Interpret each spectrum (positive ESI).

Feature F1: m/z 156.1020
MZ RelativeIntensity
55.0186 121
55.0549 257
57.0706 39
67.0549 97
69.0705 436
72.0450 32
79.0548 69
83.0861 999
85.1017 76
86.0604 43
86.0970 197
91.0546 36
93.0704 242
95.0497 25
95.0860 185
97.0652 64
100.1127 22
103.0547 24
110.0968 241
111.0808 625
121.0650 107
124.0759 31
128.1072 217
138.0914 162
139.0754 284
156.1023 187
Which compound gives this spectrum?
Ion formula C8H14NO2+; adduct and structure open. Eluted at 3.8 min.
Peaks: m/z 55.0186 C3H3O+ | m/z 55.0549 C4H7+ | m/z 67.0549 C5H7+ | m/z 69.0705 C5H9+ | m/z 79.0548 C6H7+ | m/z 83.0861 C6H11+ | m/z 85.1017 C6H13+ | m/z 86.0604 C4H8NO+ | m/z 86.0970 C5H12N+ | m/z 93.0704 C7H9+ | m/z 95.0860 C7H11+ | m/z 97.0652 C6H9O+ | m/z 110.0968 C7H12N+ | m/z 111.0808 C7H11O+ | m/z 121.0650 C8H9O+ | m/z 128.1072 C7H14NO+ | m/z 138.0914 C8H12NO+ | m/z 139.0754 C8H11O2+ | m/z 156.1023 C8H14NO2+ precursor

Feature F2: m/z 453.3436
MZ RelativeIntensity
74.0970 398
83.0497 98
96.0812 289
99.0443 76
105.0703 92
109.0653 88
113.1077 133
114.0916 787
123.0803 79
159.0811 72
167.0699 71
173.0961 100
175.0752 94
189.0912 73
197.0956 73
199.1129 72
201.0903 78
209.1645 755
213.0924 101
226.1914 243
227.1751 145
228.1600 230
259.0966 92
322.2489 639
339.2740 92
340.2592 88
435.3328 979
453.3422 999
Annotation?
Ion formula C24H45N4O4+; adduct and structure open. Class: Lactams. Eluted at 3.8 min.
Peaks: m/z 74.0970 C4H12N+ | m/z 83.0497 C5H7O+ | m/z 96.0812 C6H10N+ | m/z 99.0443 C5H7O2+ | m/z 105.0703 C8H9+ | m/z 109.0653 C7H9O+ | m/z 113.1077 C6H13N2+ | m/z 114.0916 C6H12NO+ | m/z 123.0803 C8H11O+ | m/z 159.0811 C11H11O+ | m/z 167.0699 C9H11O3+ | m/z 173.0961 C12H13O+ | m/z 175.0752 C11H11O2+ | m/z 189.0912 C12H13O2+ | m/z 199.1129 C14H15O+ | m/z 209.1645 C12H21N2O+ | m/z 213.0924 C14H13O2+ | m/z 226.1914 C12H24N3O+ | m/z 227.1751 C12H23N2O2+ | m/z 228.1600 C12H22NO3+ | m/z 322.2489 C18H32N3O2+ | m/z 435.3328 C24H43N4O3+ | m/z 453.3422 C24H45N4O4+ precursor

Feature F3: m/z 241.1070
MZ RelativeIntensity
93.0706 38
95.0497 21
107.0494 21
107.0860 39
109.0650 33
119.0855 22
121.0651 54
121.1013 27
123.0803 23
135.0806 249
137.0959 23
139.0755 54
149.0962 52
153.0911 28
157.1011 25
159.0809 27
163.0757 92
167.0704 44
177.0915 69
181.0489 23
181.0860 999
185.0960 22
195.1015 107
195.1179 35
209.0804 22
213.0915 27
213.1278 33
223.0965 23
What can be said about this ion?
Likely formula C12H16O5 ([M+H]+, ion C12H17O5+). Eluted at 4.0 min.
Peaks: m/z 121.0651 C8H9O+ | m/z 135.0806 C9H11O+ | m/z 139.0755 C8H11O2+ | m/z 149.0962 C10H13O+ | m/z 163.0757 C10H11O2+ | m/z 167.0704 C9H11O3+ | m/z 177.0915 C11H13O2+ | m/z 181.0860 C10H13O3+ | m/z 195.1015 C11H15O3+

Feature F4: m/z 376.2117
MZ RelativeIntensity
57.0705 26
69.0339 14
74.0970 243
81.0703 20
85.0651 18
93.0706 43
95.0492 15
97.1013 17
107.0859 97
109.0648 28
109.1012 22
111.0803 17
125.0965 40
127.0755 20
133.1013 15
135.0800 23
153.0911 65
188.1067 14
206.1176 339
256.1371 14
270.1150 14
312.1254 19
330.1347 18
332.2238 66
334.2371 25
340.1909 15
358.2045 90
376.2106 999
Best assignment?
Ion formula C21H30NO5+; adduct and structure open. Eluted at 4.1 min.
Peaks: m/z 57.0705 C4H9+ | m/z 69.0339 C4H5O+ | m/z 74.0970 C4H12N+ | m/z 81.0703 C6H9+ | m/z 85.0651 C5H9O+ | m/z 93.0706 C7H9+ | m/z 95.0492 C6H7O+ | m/z 97.1013 C7H13+ | m/z 107.0859 C8H11+ | m/z 109.0648 C7H9O+ | m/z 109.1012 C8H13+ | m/z 111.0803 C7H11O+ | m/z 125.0965 C8H13O+ | m/z 127.0755 C7H11O2+ | m/z 133.1013 C10H13+ | m/z 135.0800 C9H11O+ | m/z 153.0911 C9H13O2+ | m/z 188.1067 C12H14NO+ | m/z 206.1176 C12H16NO2+ | m/z 332.2238 C20H30NO3+ | m/z 340.1909 C21H26NO3+ | m/z 376.2106 C21H30NO5+ precursor

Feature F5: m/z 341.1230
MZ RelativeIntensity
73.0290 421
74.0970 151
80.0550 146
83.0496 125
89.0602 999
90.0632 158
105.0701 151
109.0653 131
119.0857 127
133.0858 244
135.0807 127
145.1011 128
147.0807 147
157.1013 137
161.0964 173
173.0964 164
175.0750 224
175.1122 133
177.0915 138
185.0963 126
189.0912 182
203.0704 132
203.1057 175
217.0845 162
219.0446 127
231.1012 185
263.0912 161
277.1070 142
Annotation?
Likely formula C16H20O8 ([M+H]+, ion C16H21O8+). Eluted at 4.2 min.
Peaks: m/z 73.0290 C3H5O2+ | m/z 83.0496 C5H7O+ | m/z 89.0602 C4H9O2+ | m/z 105.0701 C8H9+ | m/z 109.0653 C7H9O+ | m/z 119.0857 C9H11+ | m/z 133.0858 C6H13O3+ | m/z 135.0807 C9H11O+ | m/z 145.1011 C11H13+ | m/z 147.0807 C10H11O+ | m/z 157.1013 C12H13+ | m/z 161.0964 C11H13O+ | m/z 173.0964 C12H13O+ | m/z 175.0750 C11H11O2+ | m/z 175.1122 C12H15O+ | m/z 177.0915 C11H13O2+ | m/z 185.0963 C13H13O+ | m/z 189.0912 C12H13O2+ | m/z 203.0704 C12H11O3+ | m/z 231.1012 C14H15O3+ | m/z 263.0912 C14H15O5+ | m/z 277.1070 C15H17O5+

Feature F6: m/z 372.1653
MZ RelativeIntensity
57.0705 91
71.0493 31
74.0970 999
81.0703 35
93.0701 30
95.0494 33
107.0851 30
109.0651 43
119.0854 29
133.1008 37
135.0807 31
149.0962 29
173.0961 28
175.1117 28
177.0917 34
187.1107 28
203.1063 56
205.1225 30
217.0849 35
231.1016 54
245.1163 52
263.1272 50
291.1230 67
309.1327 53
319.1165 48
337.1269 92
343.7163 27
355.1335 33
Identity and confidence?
Ion formula C17H26NO8+; adduct and structure open. Eluted at 4.3 min.
Peaks: m/z 57.0705 C4H9+ | m/z 109.0651 C7H9O+ | m/z 203.1063 C13H15O2+ | m/z 231.1016 C14H15O3+ | m/z 291.1230 C16H19O5+

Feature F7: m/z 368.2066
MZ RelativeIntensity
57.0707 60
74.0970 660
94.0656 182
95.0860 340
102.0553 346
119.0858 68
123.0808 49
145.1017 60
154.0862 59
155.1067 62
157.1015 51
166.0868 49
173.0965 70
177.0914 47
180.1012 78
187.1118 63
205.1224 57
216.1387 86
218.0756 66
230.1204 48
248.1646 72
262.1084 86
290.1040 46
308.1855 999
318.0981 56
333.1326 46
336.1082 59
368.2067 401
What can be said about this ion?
Likely formula C19H29NO6 ([M+H]+, ion C19H30NO6+). Eluted at 4.3 min.
Peaks: m/z 57.0707 C4H9+ | m/z 74.0970 C4H12N+ | m/z 94.0656 C6H8N+ | m/z 95.0860 C7H11+ | m/z 102.0553 C4H8NO2+ | m/z 119.0858 C9H11+ | m/z 123.0808 C8H11O+ | m/z 145.1017 C11H13+ | m/z 154.0862 C8H12NO2+ | m/z 155.1067 C9H15O2+ | m/z 157.1015 C12H13+ | m/z 166.0868 C9H12NO2+ | m/z 173.0965 C12H13O+ | m/z 177.0914 C11H13O2+ | m/z 187.1118 C13H15O+ | m/z 205.1224 C13H17O2+ | m/z 216.1387 C14H18NO+ | m/z 248.1646 C15H22NO2+ | m/z 308.1855 C17H26NO4+ | m/z 368.2067 C19H30NO6+ precursor

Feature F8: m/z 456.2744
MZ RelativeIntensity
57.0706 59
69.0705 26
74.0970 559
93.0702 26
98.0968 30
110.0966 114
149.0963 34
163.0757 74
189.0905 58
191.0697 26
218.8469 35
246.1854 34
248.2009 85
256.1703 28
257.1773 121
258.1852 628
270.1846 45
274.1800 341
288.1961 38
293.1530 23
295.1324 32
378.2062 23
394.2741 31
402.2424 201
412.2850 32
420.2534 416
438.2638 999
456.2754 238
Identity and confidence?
Ion formula C27H38NO5+; adduct and structure open. Eluted at 4.6 min.
Peaks: m/z 57.0706 C4H9+ | m/z 74.0970 C4H12N+ | m/z 110.0966 C7H12N+ | m/z 163.0757 C10H11O2+ | m/z 248.2009 C16H26NO+ | m/z 257.1773 C17H23NO+• | m/z 258.1852 C17H24NO+ | m/z 274.1800 C17H24NO2+ | m/z 420.2534 C27H34NO3+ | m/z 438.2638 C27H36NO4+ | m/z 456.2754 C27H38NO5+ precursor

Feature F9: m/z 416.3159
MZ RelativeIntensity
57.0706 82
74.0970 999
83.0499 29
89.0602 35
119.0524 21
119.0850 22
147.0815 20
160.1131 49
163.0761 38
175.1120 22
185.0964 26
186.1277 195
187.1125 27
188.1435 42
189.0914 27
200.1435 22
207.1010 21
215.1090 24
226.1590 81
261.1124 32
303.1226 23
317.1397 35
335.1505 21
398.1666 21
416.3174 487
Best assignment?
Ion formula C26H42NO3+; adduct and structure open. Eluted at 5.0 min.
Peaks: m/z 57.0706 C4H9+ | m/z 74.0970 C4H12N+ | m/z 160.1131 C11H14N+ | m/z 186.1277 C13H16N+ | m/z 188.1435 C13H18N+ | m/z 226.1590 C16H20N+ | m/z 416.3174 C26H42NO3+ precursor

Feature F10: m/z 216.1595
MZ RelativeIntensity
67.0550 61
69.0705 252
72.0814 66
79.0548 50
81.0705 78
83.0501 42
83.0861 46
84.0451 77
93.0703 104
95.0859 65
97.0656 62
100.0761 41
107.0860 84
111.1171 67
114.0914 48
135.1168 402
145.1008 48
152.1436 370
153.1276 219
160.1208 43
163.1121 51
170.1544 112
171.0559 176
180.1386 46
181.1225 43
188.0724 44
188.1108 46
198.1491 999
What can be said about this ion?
Level 3: related to the [M+H]+ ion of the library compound, CCCC(C)CC(CN)CC(=O)O, with +CO (+27.9949 Da). So [M+H]+ of C11H21NO3. Treat the relationship as a lead only. Eluted at 5.2 min.
Peaks: m/z 67.0550 C5H7+ | m/z 69.0705 C5H9+ | m/z 79.0548 C6H7+ | m/z 81.0705 C6H9+ | m/z 83.0501 C5H7O+ | m/z 83.0861 C6H11+ | m/z 93.0703 C7H9+ | m/z 95.0859 C7H11+ | m/z 97.0656 C6H9O+ | m/z 100.0761 C5H10NO+ | m/z 107.0860 C8H11+ | m/z 111.1171 C8H15+ | m/z 135.1168 C10H15+ | m/z 152.1436 C10H18N+ | m/z 153.1276 C10H17O+ | m/z 163.1121 C11H15O+ | m/z 170.1544 C10H20NO+ | m/z 180.1386 C11H18NO+ | m/z 181.1225 C11H17O2+ | m/z 198.1491 C11H20NO2+

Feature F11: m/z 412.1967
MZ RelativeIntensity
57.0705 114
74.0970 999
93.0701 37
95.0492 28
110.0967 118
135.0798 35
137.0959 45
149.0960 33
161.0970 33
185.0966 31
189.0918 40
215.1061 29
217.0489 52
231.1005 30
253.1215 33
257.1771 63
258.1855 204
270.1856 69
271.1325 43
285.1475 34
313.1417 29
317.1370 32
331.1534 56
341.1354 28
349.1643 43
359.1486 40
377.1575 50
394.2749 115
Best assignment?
Ion formula C20H30NO8+; adduct and structure open. Eluted at 5.3 min.
Peaks: m/z 57.0705 C4H9+ | m/z 137.0959 C9H13O+ | m/z 258.1855 C17H24NO+ | m/z 270.1856 C18H24NO+ | m/z 349.1643 C19H25O6+

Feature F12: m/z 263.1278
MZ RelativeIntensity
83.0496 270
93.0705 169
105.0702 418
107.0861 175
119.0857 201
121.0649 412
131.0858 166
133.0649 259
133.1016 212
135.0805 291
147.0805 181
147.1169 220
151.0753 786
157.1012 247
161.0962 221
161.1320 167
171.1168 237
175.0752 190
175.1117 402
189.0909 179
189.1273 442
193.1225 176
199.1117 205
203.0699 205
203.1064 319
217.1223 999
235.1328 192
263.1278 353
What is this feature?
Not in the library, but it fragments like Terrecyclic Acid (C=C1C(=O)CC2C3CCC(C(=O)O)C12CC3(C)C) offset by +13.9793 = +O -H2. That gives C15H18O4 ([M+H]+). The link is tentative. Eluted at 5.6 min.
Peaks: m/z 93.0705 C7H9+ | m/z 105.0702 C8H9+ | m/z 107.0861 C8H11+ | m/z 119.0857 C9H11+ | m/z 121.0649 C8H9O+ | m/z 131.0858 C10H11+ | m/z 133.0649 C9H9O+ | m/z 133.1016 C10H13+ | m/z 135.0805 C9H11O+ | m/z 147.0805 C10H11O+ | m/z 147.1169 C11H15+ | m/z 151.0753 C9H11O2+ | m/z 157.1012 C12H13+ | m/z 161.0962 C11H13O+ | m/z 161.1320 C12H17+ | m/z 171.1168 C13H15+ | m/z 175.0752 C11H11O2+ | m/z 175.1117 C12H15O+ | m/z 189.0909 C12H13O2+ | m/z 189.1273 C13H17O+ | m/z 199.1117 C14H15O+ | m/z 203.1064 C13H15O2+ | m/z 217.1223 C14H17O2+ | m/z 235.1328 C14H19O3+ | m/z 263.1278 C15H19O4+ precursor

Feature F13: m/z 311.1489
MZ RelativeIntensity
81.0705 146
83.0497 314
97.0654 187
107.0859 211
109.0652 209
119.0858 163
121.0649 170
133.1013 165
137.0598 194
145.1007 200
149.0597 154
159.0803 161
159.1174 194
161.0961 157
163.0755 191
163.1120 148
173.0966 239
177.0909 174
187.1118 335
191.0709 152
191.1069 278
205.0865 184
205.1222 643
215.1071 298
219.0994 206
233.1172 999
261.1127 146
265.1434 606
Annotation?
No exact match. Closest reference: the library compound, COC(=O)C1=CC(O)C23OOC1CC2(C)CCC3C(C)C ([M+H]+ 297.1697), shifted by +13.9793 (+O -H2). Formula C16H22O6, [M+H]+. The link is tentative. Eluted at 5.6 min.
Peaks: m/z 81.0705 C6H9+ | m/z 83.0497 C5H7O+ | m/z 97.0654 C6H9O+ | m/z 107.0859 C8H11+ | m/z 109.0652 C7H9O+ | m/z 119.0858 C9H11+ | m/z 121.0649 C8H9O+ | m/z 133.1013 C10H13+ | m/z 137.0598 C8H9O2+ | m/z 145.1007 C11H13+ | m/z 149.0597 C9H9O2+ | m/z 159.0803 C11H11O+ | m/z 159.1174 C12H15+ | m/z 161.0961 C11H13O+ | m/z 163.0755 C10H11O2+ | m/z 163.1120 C11H15O+ | m/z 173.0966 C12H13O+ | m/z 187.1118 C13H15O+ | m/z 191.1069 C12H15O2+ | m/z 205.0865 C12H13O3+ | m/z 205.1222 C13H17O2+ | m/z 215.1071 C14H15O2+ | m/z 233.1172 C14H17O3+ | m/z 261.1127 C15H17O4+ | m/z 265.1434 C15H21O4+

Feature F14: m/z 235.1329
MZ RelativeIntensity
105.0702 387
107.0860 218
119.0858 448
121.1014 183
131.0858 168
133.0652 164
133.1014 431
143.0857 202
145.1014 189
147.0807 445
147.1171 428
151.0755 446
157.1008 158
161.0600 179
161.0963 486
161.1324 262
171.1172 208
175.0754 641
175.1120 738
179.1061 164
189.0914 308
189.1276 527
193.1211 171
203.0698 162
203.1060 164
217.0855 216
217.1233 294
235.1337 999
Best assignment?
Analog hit: Terrecyclic Acid | C=C1C(=O)CC2C3CCC(C(=O)O)C12CC3(C)C | [M+H]+ | delta -14.0157 | -CH2. Likely C14H18O3, observed as [M+H]+. The formula is firmer than the structure. Eluted at 5.9 min.
Peaks: m/z 105.0702 C8H9+ | m/z 107.0860 C8H11+ | m/z 119.0858 C9H11+ | m/z 121.1014 C9H13+ | m/z 131.0858 C10H11+ | m/z 133.0652 C9H9O+ | m/z 133.1014 C10H13+ | m/z 143.0857 C11H11+ | m/z 145.1014 C11H13+ | m/z 147.0807 C10H11O+ | m/z 147.1171 C11H15+ | m/z 151.0755 C9H11O2+ | m/z 157.1008 C12H13+ | m/z 161.0600 C10H9O2+ | m/z 161.0963 C11H13O+ | m/z 161.1324 C12H17+ | m/z 171.1172 C13H15+ | m/z 175.0754 C11H11O2+ | m/z 175.1120 C12H15O+ | m/z 189.1276 C13H17O+ | m/z 217.1233 C14H17O2+ | m/z 235.1337 C14H19O3+ precursor

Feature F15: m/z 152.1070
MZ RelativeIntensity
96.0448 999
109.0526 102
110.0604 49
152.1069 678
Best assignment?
Ion formula C9H14NO+; adduct and structure open. Eluted at 6.0 min.
Peaks: m/z 96.0448 C5H6NO+ | m/z 109.0526 C6H7NO+• | m/z 110.0604 C6H8NO+ | m/z 152.1069 C9H14NO+ precursor

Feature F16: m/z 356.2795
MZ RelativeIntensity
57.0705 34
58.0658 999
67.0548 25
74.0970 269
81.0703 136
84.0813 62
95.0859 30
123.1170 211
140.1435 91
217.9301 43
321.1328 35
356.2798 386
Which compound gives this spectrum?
Likely formula C20H37NO4 ([M+H]+, ion C20H38NO4+). Eluted at 6.0 min.
Chance of each structure for C20H37NO4 [M+H]+: COC(=O)CCCCCCCCC(=O)OC1CC(C)(C)NC(C)(C)C1 (in silico) (11%) | CCC(C)(CC(C)(C)C(=O)OC)C(=O)OC1CC(C)(C)NC(C)(C)C1 (3%) | not listed (86%)
Peaks: m/z 58.0658 C3H8N+ | m/z 74.0970 C4H12N+ | m/z 81.0703 C6H9+ | m/z 84.0813 C5H10N+ | m/z 123.1170 C9H15+ | m/z 140.1435 C9H18N+ | m/z 356.2798 C20H38NO4+ precursor

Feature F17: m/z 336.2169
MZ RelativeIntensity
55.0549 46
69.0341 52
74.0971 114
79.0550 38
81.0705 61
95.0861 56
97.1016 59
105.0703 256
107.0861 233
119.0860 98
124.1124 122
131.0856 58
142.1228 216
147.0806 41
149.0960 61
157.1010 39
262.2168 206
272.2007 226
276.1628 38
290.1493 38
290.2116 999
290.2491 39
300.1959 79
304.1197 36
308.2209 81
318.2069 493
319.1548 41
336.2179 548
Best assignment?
Ion formula C19H30NO4+; adduct and structure open. Eluted at 6.1 min.
Peaks: m/z 55.0549 C4H7+ | m/z 69.0341 C4H5O+ | m/z 74.0971 C4H12N+ | m/z 81.0705 C6H9+ | m/z 95.0861 C7H11+ | m/z 97.1016 C7H13+ | m/z 105.0703 C8H9+ | m/z 107.0861 C8H11+ | m/z 119.0860 C9H11+ | m/z 124.1124 C8H14N+ | m/z 131.0856 C10H11+ | m/z 142.1228 C8H16NO+ | m/z 147.0806 C10H11O+ | m/z 149.0960 C10H13O+ | m/z 262.2168 C17H28NO+ | m/z 272.2007 C18H26NO+ | m/z 290.2116 C18H28NO2+ | m/z 300.1959 C19H26NO2+ | m/z 318.2069 C19H28NO3+ | m/z 336.2179 C19H30NO4+ precursor

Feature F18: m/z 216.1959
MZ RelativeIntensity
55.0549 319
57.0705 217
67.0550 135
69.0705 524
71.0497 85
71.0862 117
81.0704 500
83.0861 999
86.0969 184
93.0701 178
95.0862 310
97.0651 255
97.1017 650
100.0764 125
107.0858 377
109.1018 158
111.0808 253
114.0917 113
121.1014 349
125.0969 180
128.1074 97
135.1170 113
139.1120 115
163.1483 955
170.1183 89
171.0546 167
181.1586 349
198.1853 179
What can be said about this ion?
Ion formula C12H26NO2+; adduct and structure open. Eluted at 6.1 min.
Peaks: m/z 55.0549 C4H7+ | m/z 57.0705 C4H9+ | m/z 67.0550 C5H7+ | m/z 69.0705 C5H9+ | m/z 71.0497 C4H7O+ | m/z 71.0862 C5H11+ | m/z 81.0704 C6H9+ | m/z 83.0861 C6H11+ | m/z 86.0969 C5H12N+ | m/z 93.0701 C7H9+ | m/z 95.0862 C7H11+ | m/z 97.0651 C6H9O+ | m/z 97.1017 C7H13+ | m/z 100.0764 C5H10NO+ | m/z 107.0858 C8H11+ | m/z 109.1018 C8H13+ | m/z 111.0808 C7H11O+ | m/z 114.0917 C6H12NO+ | m/z 121.1014 C9H13+ | m/z 128.1074 C7H14NO+ | m/z 135.1170 C10H15+ | m/z 139.1120 C9H15O+ | m/z 163.1483 C12H19+ | m/z 181.1586 C12H21O+ | m/z 198.1853 C12H24NO+

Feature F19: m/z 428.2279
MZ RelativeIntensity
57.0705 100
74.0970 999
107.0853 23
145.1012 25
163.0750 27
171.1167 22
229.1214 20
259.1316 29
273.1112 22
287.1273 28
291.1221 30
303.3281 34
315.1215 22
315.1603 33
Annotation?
No confident match or formula. Eluted at 6.2 min.

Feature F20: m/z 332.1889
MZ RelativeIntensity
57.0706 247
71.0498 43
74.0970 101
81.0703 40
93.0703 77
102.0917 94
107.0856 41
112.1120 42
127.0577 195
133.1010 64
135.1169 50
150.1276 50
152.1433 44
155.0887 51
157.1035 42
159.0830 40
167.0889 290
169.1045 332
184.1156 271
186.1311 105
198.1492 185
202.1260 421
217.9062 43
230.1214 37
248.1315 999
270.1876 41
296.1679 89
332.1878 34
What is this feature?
Likely formula C16H29NO4S ([M+H]+, ion C16H30NO4S+). Eluted at 6.2 min.
Peaks: m/z 57.0706 C4H9+ | m/z 71.0498 C4H7O+ | m/z 74.0970 C4H12N+ | m/z 93.0703 C7H9+ | m/z 102.0917 C5H12NO+ | m/z 107.0856 C8H11+ | m/z 112.1120 C7H14N+ | m/z 127.0577 C7H11S+ | m/z 133.1010 C10H13+ | m/z 135.1169 C10H15+ | m/z 150.1276 C10H16N+ | m/z 152.1433 C10H18N+ | m/z 155.0887 C9H15S+ | m/z 167.0889 C10H15S+ | m/z 169.1045 C10H17S+ | m/z 184.1156 C10H18NS+ | m/z 186.1311 C10H20NS+ | m/z 198.1492 C11H20NO2+ | m/z 202.1260 C10H20NOS+ | m/z 248.1315 C11H22NO3S+ | m/z 296.1679 C16H26NO2S+ | m/z 332.1878 C16H30NO4S+ precursor

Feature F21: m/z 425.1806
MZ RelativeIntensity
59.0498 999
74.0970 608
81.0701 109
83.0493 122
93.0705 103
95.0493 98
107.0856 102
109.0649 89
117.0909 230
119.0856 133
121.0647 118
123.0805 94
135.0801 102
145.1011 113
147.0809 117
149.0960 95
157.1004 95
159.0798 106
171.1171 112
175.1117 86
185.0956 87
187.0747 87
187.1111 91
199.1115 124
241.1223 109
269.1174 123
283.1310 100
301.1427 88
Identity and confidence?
Likely formula C21H28O9 ([M+H]+, ion C21H29O9+). Eluted at 6.2 min.
Peaks: m/z 59.0498 C3H7O+ | m/z 81.0701 C6H9+ | m/z 83.0493 C5H7O+ | m/z 93.0705 C7H9+ | m/z 95.0493 C6H7O+ | m/z 107.0856 C8H11+ | m/z 109.0649 C7H9O+ | m/z 117.0909 C6H13O2+ | m/z 119.0856 C9H11+ | m/z 121.0647 C8H9O+ | m/z 123.0805 C8H11O+ | m/z 135.0801 C9H11O+ | m/z 145.1011 C11H13+ | m/z 147.0809 C10H11O+ | m/z 149.0960 C10H13O+ | m/z 171.1171 C13H15+ | m/z 175.1117 C12H15O+ | m/z 185.0956 C13H13O+ | m/z 199.1115 C14H15O+ | m/z 241.1223 C16H17O2+

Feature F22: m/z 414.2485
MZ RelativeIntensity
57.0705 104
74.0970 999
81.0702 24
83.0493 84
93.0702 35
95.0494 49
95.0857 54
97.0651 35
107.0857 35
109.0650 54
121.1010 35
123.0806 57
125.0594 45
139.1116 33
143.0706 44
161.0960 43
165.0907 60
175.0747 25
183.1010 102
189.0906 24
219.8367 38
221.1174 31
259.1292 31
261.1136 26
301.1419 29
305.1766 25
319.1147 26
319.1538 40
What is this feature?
Ion formula C21H36NO7+; adduct and structure open. Eluted at 6.3 min.
Peaks: m/z 57.0705 C4H9+ | m/z 74.0970 C4H12N+ | m/z 83.0493 C5H7O+ | m/z 95.0494 C6H7O+ | m/z 95.0857 C7H11+ | m/z 109.0650 C7H9O+ | m/z 123.0806 C8H11O+ | m/z 125.0594 C7H9O2+ | m/z 143.0706 C7H11O3+ | m/z 161.0960 C11H13O+ | m/z 165.0907 C10H13O2+ | m/z 319.1538 C18H23O5+

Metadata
Source given for the study: environmental samples
MS platform: Q Exactive HF
Preparation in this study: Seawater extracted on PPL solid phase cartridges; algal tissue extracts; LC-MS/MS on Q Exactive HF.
Sample: extract: PPL solid phase extraction; water position: Mid_water; material: seawater dissolved organic matter; setting: kelp forest site 2
Dataset: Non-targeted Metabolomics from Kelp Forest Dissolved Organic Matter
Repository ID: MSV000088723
